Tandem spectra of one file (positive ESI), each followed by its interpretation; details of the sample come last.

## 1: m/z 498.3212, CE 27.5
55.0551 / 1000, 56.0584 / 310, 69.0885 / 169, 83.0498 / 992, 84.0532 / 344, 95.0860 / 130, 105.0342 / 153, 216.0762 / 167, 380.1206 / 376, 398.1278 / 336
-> Composition C30H44NO5+; not identified further.
Fragment ions: 55.0551: C4H7+ | 83.0498: C5H7O+ | 95.0860: C7H11+ | 105.0342: C7H5O+

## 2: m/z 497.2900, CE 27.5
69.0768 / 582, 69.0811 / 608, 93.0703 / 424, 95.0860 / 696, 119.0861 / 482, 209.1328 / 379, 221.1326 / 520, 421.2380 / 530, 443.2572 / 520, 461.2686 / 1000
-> Composition C30H41O6+; not identified further.
Fragment ions: 93.0703: C7H9+ | 95.0860: C7H11+ | 119.0861: C9H11+ | 209.1328: C16H17+ | 221.1326: C17H17+ | 421.2380: C27H33O4+ | 461.2686: C30H37O4+

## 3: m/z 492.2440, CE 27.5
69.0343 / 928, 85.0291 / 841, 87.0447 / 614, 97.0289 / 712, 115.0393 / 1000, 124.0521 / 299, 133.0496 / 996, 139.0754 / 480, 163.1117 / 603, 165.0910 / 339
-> C22H38NO11+; most likely C22H34O11 as [M+NH4]+. No structure assigned.
Fragment ions: 69.0343: C4H5O+ | 85.0291: C4H5O2+ | 87.0447: C4H7O2+ | 97.0289: C5H5O2+ | 115.0393: C5H7O3+ | 124.0521: C7H8O2+• | 133.0496: C5H9O4+ | 139.0754: C8H11O2+ | 163.1117: C11H15O+ | 165.0910: C10H13O2+

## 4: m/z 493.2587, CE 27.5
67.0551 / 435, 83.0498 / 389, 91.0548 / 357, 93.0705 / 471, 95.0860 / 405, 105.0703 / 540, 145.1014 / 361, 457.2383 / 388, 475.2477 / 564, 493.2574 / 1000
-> Composition C30H37O6+; not identified further.
Fragment ions: 67.0551: C5H7+ | 83.0498: C5H7O+ | 91.0548: C7H7+ | 93.0705: C7H9+ | 95.0860: C7H11+ | 105.0703: C8H9+ | 145.1014: C11H13+ | 457.2383: C30H33O4+ | 475.2477: C30H35O5+ | 493.2574: C30H37O6+ precursor

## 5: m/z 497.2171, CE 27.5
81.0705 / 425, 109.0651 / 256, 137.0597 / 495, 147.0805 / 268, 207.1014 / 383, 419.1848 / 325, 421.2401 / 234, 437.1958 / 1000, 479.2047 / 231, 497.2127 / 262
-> Composition C28H33O8+; not identified further.
Fragment ions: 81.0705: C6H9+ | 109.0651: C7H9O+ | 137.0597: C8H9O2+ | 147.0805: C10H11O+ | 207.1014: C12H15O3+ | 419.1848: C26H27O5+ | 437.1958: C26H29O6+ | 497.2127: C28H33O8+ precursor

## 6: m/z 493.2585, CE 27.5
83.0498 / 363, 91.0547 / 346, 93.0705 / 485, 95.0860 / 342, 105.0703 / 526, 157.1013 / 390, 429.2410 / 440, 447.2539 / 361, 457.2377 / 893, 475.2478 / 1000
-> Composition C30H37O6+; not identified further.
Fragment ions: 83.0498: C5H7O+ | 91.0547: C7H7+ | 93.0705: C7H9+ | 95.0860: C7H11+ | 105.0703: C8H9+ | 157.1013: C12H13+ | 447.2539: C29H35O4+ | 457.2377: C30H33O4+ | 475.2478: C30H35O5+

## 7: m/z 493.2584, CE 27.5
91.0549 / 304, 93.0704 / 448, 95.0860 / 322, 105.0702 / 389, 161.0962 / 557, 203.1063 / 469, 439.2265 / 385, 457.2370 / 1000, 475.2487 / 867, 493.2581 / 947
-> Composition C30H37O6+; not identified further.
Fragment ions: 91.0549: C7H7+ | 93.0704: C7H9+ | 95.0860: C7H11+ | 105.0702: C8H9+ | 161.0962: C11H13O+ | 203.1063: C13H15O2+ | 439.2265: C30H31O3+ | 457.2370: C30H33O4+ | 475.2487: C30H35O5+ | 493.2581: C30H37O6+ precursor

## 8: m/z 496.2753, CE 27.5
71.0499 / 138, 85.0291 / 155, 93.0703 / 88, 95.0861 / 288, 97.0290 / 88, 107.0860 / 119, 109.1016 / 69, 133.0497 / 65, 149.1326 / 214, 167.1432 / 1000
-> Composition C22H42NO11+; not identified further.
Fragment ions: 71.0499: C4H7O+ | 85.0291: C4H5O2+ | 93.0703: C7H9+ | 95.0861: C7H11+ | 97.0290: C5H5O2+ | 107.0860: C8H11+ | 109.1016: C8H13+ | 133.0497: C5H9O4+ | 149.1326: C11H17+ | 167.1432: C11H19O+

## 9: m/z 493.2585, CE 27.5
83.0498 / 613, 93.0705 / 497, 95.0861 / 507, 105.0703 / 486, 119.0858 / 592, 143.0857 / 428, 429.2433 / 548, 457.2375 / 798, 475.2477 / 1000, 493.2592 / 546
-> Composition C30H37O6+; not identified further.
Fragment ions: 83.0498: C5H7O+ | 93.0705: C7H9+ | 95.0861: C7H11+ | 105.0703: C8H9+ | 119.0858: C9H11+ | 143.0857: C11H11+ | 429.2433: C29H33O3+ | 457.2375: C30H33O4+ | 475.2477: C30H35O5+ | 493.2592: C30H37O6+ precursor

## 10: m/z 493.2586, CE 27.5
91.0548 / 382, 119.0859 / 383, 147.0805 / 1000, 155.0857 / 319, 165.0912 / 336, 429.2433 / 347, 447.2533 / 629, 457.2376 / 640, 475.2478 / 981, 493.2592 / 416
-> Composition C30H37O6+; not identified further.
Fragment ions: 91.0548: C7H7+ | 119.0859: C9H11+ | 147.0805: C10H11O+ | 155.0857: C12H11+ | 165.0912: C10H13O2+ | 429.2433: C29H33O3+ | 447.2533: C29H35O4+ | 457.2376: C30H33O4+ | 475.2478: C30H35O5+ | 493.2592: C30H37O6+ precursor

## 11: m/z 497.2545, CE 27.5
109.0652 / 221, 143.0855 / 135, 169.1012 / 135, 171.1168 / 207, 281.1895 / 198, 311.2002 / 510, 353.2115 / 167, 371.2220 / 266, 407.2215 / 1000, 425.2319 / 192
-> Composition C29H37O7+; not identified further.
Fragment ions: 109.0652: C7H9O+ | 143.0855: C11H11+ | 169.1012: C13H13+ | 171.1168: C13H15+ | 311.2002: C21H27O2+ | 353.2115: C23H29O3+ | 371.2220: C23H31O4+ | 407.2215: C26H31O4+ | 425.2319: C26H33O5+

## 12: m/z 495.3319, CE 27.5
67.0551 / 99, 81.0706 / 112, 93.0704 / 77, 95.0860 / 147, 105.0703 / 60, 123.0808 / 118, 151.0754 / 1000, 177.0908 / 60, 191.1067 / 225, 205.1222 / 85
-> C28H47O7+; most likely C28H46O7 as [M+H]+. No structure assigned. Likely class: Prenol lipids.
Fragment ions: 67.0551: C5H7+ | 81.0706: C6H9+ | 93.0704: C7H9+ | 95.0860: C7H11+ | 105.0703: C8H9+ | 123.0808: C8H11O+ | 151.0754: C9H11O2+ | 177.0908: C11H13O2+ | 191.1067: C12H15O2+ | 205.1222: C13H17O2+

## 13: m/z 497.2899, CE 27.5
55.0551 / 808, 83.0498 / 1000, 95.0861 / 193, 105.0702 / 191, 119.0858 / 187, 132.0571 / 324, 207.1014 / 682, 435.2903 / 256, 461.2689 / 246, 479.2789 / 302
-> Composition C30H41O6+; not identified further.
Fragment ions: 55.0551: C4H7+ | 83.0498: C5H7O+ | 95.0861: C7H11+ | 105.0702: C8H9+ | 119.0858: C9H11+ | 132.0571: C9H8O+• | 207.1014: C12H15O3+ | 435.2903: C29H39O3+ | 461.2689: C30H37O4+ | 479.2789: C30H39O5+

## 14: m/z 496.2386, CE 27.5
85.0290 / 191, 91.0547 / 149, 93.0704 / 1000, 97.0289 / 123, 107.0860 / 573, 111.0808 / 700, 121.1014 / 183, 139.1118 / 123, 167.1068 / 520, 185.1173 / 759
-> C21H38NO12+; most likely C21H34O12 as [M+NH4]+. No structure assigned.
Fragment ions: 85.0290: C4H5O2+ | 91.0547: C7H7+ | 93.0704: C7H9+ | 97.0289: C5H5O2+ | 107.0860: C8H11+ | 111.0808: C7H11O+ | 121.1014: C9H13+ | 139.1118: C9H15O+ | 167.1068: C10H15O2+ | 185.1173: C10H17O3+

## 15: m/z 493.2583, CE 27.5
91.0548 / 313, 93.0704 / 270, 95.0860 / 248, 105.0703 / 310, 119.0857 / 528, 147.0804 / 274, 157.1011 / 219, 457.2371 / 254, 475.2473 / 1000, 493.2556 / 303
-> Composition C30H37O6+; not identified further.
Fragment ions: 91.0548: C7H7+ | 93.0704: C7H9+ | 95.0860: C7H11+ | 105.0703: C8H9+ | 119.0857: C9H11+ | 147.0804: C10H11O+ | 157.1011: C12H13+ | 457.2371: C30H33O4+ | 475.2473: C30H35O5+ | 493.2556: C30H37O6+ precursor

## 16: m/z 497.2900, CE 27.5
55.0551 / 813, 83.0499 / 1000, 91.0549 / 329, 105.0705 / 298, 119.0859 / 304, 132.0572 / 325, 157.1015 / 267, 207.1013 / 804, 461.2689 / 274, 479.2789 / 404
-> Composition C30H41O6+; not identified further.
Fragment ions: 55.0551: C4H7+ | 83.0499: C5H7O+ | 91.0549: C7H7+ | 105.0705: C8H9+ | 119.0859: C9H11+ | 132.0572: C9H8O+• | 157.1015: C12H13+ | 207.1013: C12H15O3+ | 461.2689: C30H37O4+ | 479.2789: C30H39O5+

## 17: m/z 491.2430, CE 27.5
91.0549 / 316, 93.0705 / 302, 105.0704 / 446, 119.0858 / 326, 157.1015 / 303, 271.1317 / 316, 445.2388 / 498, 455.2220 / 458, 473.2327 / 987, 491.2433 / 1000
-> Composition C30H35O6+; not identified further.
Fragment ions: 91.0549: C7H7+ | 93.0705: C7H9+ | 105.0704: C8H9+ | 119.0858: C9H11+ | 157.1015: C12H13+ | 445.2388: C29H33O4+ | 455.2220: C30H31O4+ | 473.2327: C30H33O5+ | 491.2433: C30H35O6+ precursor

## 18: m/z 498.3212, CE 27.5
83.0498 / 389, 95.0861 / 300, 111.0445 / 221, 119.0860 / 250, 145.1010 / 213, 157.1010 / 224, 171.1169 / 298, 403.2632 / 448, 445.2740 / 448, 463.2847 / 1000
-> Composition C30H44NO5+; not identified further.
Fragment ions: 83.0498: C5H7O+ | 95.0861: C7H11+ | 111.0445: C6H7O2+ | 119.0860: C9H11+ | 145.1010: C11H13+ | 157.1010: C12H13+ | 171.1169: C13H15+ | 403.2632: C28H35O2+ | 445.2740: C30H37O3+ | 463.2847: C30H39O4+

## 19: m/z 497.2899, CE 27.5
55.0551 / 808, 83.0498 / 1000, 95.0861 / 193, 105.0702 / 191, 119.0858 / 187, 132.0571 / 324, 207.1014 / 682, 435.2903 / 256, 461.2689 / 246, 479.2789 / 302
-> Composition C30H41O6+; not identified further.
Fragment ions: 55.0551: C4H7+ | 83.0498: C5H7O+ | 95.0861: C7H11+ | 105.0702: C8H9+ | 119.0858: C9H11+ | 132.0571: C9H8O+• | 207.1014: C12H15O3+ | 435.2903: C29H39O3+ | 461.2689: C30H37O4+ | 479.2789: C30H39O5+

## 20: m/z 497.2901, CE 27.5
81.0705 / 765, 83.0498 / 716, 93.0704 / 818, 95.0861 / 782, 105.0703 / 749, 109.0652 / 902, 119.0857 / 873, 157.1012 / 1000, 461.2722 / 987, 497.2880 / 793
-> Composition C30H41O6+; not identified further.
Fragment ions: 81.0705: C6H9+ | 83.0498: C5H7O+ | 93.0704: C7H9+ | 95.0861: C7H11+ | 105.0703: C8H9+ | 109.0652: C7H9O+ | 119.0857: C9H11+ | 157.1012: C12H13+ | 497.2880: C30H41O6+ precursor

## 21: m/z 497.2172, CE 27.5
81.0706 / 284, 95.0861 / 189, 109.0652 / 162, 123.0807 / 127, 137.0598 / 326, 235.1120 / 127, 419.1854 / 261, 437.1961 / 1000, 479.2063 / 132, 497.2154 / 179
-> Composition C28H33O8+; not identified further.
Fragment ions: 81.0706: C6H9+ | 95.0861: C7H11+ | 109.0652: C7H9O+ | 123.0807: C8H11O+ | 137.0598: C8H9O2+ | 235.1120: C17H15O+ | 419.1854: C26H27O5+ | 437.1961: C26H29O6+ | 479.2063: C28H31O7+ | 497.2154: C28H33O8+ precursor

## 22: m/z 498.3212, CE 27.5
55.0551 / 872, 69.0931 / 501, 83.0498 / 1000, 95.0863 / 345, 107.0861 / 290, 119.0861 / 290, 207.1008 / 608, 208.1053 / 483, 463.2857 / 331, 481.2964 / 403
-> C30H44NO5+; most likely C30H40O5 as [M+NH4]+. No structure assigned.
Fragment ions: 55.0551: C4H7+ | 83.0498: C5H7O+ | 95.0863: C7H11+ | 107.0861: C8H11+ | 119.0861: C9H11+ | 463.2857: C30H39O4+ | 481.2964: C30H41O5+

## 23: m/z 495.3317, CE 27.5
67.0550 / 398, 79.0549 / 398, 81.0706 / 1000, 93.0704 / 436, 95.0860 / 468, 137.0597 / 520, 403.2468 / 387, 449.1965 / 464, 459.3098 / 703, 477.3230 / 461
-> Composition C28H47O7+; not identified further.
Fragment ions: 67.0550: C5H7+ | 79.0549: C6H7+ | 81.0706: C6H9+ | 93.0704: C7H9+ | 95.0860: C7H11+ | 137.0597: C8H9O2+ | 477.3230: C28H45O6+

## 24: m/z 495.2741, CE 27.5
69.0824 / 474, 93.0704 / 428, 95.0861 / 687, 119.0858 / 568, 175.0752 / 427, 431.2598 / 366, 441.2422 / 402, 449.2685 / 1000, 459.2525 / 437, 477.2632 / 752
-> Composition C30H39O6+; not identified further.
Fragment ions: 93.0704: C7H9+ | 95.0861: C7H11+ | 119.0858: C9H11+ | 175.0752: C11H11O2+ | 431.2598: C29H35O3+ | 441.2422: C30H33O3+ | 449.2685: C29H37O4+ | 459.2525: C30H35O4+ | 477.2632: C30H37O5+

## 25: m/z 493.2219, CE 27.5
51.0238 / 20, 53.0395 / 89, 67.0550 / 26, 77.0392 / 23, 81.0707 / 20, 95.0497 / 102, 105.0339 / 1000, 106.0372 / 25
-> No annotation.

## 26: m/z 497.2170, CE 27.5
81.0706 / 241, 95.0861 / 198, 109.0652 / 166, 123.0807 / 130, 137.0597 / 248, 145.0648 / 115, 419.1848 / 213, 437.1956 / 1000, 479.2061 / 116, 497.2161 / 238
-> Composition C28H33O8+; not identified further.
Fragment ions: 81.0706: C6H9+ | 95.0861: C7H11+ | 109.0652: C7H9O+ | 123.0807: C8H11O+ | 137.0597: C8H9O2+ | 145.0648: C10H9O+ | 419.1848: C26H27O5+ | 437.1956: C26H29O6+ | 479.2061: C28H31O7+ | 497.2161: C28H33O8+ precursor

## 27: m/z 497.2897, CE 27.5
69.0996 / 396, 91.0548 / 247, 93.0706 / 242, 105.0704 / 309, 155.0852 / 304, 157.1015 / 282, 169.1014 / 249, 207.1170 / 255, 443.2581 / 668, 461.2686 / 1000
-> Composition C30H41O6+; not identified further.
Fragment ions: 91.0548: C7H7+ | 93.0706: C7H9+ | 105.0704: C8H9+ | 155.0852: C12H11+ | 157.1015: C12H13+ | 169.1014: C13H13+ | 207.1170: C16H15+ | 443.2581: C30H35O3+ | 461.2686: C30H37O4+

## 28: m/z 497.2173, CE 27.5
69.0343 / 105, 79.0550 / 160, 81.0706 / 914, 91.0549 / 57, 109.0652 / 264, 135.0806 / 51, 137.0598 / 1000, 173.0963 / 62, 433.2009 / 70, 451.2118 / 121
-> Composition C28H33O8+; not identified further.
Fragment ions: 69.0343: C4H5O+ | 79.0550: C6H7+ | 81.0706: C6H9+ | 91.0549: C7H7+ | 109.0652: C7H9O+ | 135.0806: C9H11O+ | 137.0598: C8H9O2+ | 173.0963: C12H13O+ | 433.2009: C27H29O5+ | 451.2118: C27H31O6+

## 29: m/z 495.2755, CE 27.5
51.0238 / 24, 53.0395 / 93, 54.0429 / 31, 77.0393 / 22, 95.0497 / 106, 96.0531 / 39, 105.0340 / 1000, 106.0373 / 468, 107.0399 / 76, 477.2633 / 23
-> Not annotated.

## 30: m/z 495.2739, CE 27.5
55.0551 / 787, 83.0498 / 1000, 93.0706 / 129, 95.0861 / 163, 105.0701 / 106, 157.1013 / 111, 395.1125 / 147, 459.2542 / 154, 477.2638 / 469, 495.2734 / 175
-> Composition C30H39O6+; not identified further.
Fragment ions: 55.0551: C4H7+ | 83.0498: C5H7O+ | 93.0706: C7H9+ | 95.0861: C7H11+ | 105.0701: C8H9+ | 157.1013: C12H13+ | 459.2542: C30H35O4+ | 477.2638: C30H37O5+ | 495.2734: C30H39O6+ precursor

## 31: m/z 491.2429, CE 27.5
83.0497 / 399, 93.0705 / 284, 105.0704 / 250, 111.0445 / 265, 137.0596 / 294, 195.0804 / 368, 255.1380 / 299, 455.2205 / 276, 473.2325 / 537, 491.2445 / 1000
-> Composition C30H35O6+; not identified further.
Fragment ions: 83.0497: C5H7O+ | 93.0705: C7H9+ | 105.0704: C8H9+ | 111.0445: C6H7O2+ | 137.0596: C8H9O2+ | 195.0804: C14H11O+ | 255.1380: C17H19O2+ | 473.2325: C30H33O5+ | 491.2445: C30H35O6+ precursor

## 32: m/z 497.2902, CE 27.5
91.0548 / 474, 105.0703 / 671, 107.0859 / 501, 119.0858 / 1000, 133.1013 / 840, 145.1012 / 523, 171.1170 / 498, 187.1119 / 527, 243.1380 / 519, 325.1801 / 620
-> Composition C30H41O6+; not identified further.
Fragment ions: 91.0548: C7H7+ | 105.0703: C8H9+ | 107.0859: C8H11+ | 119.0858: C9H11+ | 133.1013: C10H13+ | 145.1012: C11H13+ | 171.1170: C13H15+ | 187.1119: C13H15O+ | 243.1380: C16H19O2+ | 325.1801: C21H25O3+

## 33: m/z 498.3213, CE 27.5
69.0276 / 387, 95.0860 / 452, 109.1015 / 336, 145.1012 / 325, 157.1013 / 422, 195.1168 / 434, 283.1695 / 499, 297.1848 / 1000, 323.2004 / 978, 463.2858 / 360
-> Composition C30H44NO5+; not identified further.
Fragment ions: 95.0860: C7H11+ | 109.1015: C8H13+ | 145.1012: C11H13+ | 157.1013: C12H13+ | 195.1168: C15H15+ | 283.1695: C19H23O2+ | 297.1848: C20H25O2+ | 323.2004: C22H27O2+ | 463.2858: C30H39O4+

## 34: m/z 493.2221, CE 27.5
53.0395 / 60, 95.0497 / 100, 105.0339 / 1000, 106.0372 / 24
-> Unassigned.

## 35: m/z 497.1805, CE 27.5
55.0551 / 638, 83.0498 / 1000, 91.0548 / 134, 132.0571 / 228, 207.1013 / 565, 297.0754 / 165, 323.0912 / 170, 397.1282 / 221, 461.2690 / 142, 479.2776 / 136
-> Composition C27H29O9+; not identified further.
Fragment ions: 55.0551: C4H7+ | 83.0498: C5H7O+ | 91.0548: C7H7+ | 132.0571: C9H8O+• | 207.1013: C12H15O3+ | 297.0754: C17H13O5+ | 323.0912: C19H15O5+ | 397.1282: C22H21O7+

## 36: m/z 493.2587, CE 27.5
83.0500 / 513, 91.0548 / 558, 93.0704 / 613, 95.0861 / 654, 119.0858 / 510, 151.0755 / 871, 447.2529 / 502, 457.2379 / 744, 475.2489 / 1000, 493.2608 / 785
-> Composition C30H37O6+; not identified further.
Fragment ions: 83.0500: C5H7O+ | 91.0548: C7H7+ | 93.0704: C7H9+ | 95.0861: C7H11+ | 119.0858: C9H11+ | 151.0755: C9H11O2+ | 447.2529: C29H35O4+ | 457.2379: C30H33O4+ | 475.2489: C30H35O5+ | 493.2608: C30H37O6+ precursor

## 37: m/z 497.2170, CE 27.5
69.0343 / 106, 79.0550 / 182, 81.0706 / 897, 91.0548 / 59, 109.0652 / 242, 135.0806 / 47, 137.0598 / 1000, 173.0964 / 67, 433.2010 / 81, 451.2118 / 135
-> Composition C28H33O8+; not identified further.
Fragment ions: 69.0343: C4H5O+ | 79.0550: C6H7+ | 81.0706: C6H9+ | 91.0548: C7H7+ | 109.0652: C7H9O+ | 135.0806: C9H11O+ | 137.0598: C8H9O2+ | 173.0964: C12H13O+ | 433.2010: C27H29O5+ | 451.2118: C27H31O6+

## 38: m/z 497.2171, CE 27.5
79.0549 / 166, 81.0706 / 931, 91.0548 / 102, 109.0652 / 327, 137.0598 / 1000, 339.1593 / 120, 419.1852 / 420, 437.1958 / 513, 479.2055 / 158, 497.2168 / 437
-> Composition C28H33O8+; not identified further.
Fragment ions: 79.0549: C6H7+ | 81.0706: C6H9+ | 91.0548: C7H7+ | 109.0652: C7H9O+ | 137.0598: C8H9O2+ | 339.1593: C21H23O4+ | 419.1852: C26H27O5+ | 437.1958: C26H29O6+ | 497.2168: C28H33O8+ precursor

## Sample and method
Study organism: Schisandra chinensis
MS platform: Q Exactive
Data set: Reference metabolome of Schisandra chinensis, several tissues, redundant spectra removed
